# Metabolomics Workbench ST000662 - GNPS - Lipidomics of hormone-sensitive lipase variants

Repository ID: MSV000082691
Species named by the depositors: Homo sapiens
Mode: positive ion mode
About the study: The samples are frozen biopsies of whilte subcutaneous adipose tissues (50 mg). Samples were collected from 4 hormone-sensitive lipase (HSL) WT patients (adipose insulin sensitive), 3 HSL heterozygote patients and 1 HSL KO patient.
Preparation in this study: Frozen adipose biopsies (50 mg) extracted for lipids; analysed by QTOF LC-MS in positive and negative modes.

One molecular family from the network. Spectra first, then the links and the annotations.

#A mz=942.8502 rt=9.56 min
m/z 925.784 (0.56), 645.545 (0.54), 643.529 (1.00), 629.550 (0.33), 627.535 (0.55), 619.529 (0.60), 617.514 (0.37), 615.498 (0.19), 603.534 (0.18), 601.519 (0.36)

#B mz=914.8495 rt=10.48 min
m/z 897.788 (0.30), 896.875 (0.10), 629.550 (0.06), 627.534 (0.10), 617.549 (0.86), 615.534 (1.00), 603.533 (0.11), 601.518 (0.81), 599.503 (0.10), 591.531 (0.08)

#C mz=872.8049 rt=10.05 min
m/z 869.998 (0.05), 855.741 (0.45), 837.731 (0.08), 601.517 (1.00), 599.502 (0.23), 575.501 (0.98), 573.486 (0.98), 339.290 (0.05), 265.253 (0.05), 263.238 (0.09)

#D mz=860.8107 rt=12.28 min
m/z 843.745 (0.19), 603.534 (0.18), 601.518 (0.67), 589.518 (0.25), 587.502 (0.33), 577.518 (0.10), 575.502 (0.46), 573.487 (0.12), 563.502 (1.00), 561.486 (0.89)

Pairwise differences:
A vs B: delta m/z 28.001, +CO
B vs C: delta m/z 42.045, +C3H6
C vs D: delta m/z 11.994, +C

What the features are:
A: [M+NH4]+ of TG 57:4, C60H108O6 (rule-based lipid annotation). Only the total of carbons and double bonds is known.
B: Best formula C59H108O5 as [M+NH4]+; not identified further.
C: Formula only (level 4): C56H102O5, [M+NH4]+.
D: Tentative: TG O-52:3 (C55H102O5, [M+NH4]+). Only the total of carbons and double bonds is known. Belongs to ether triacylglycerol.
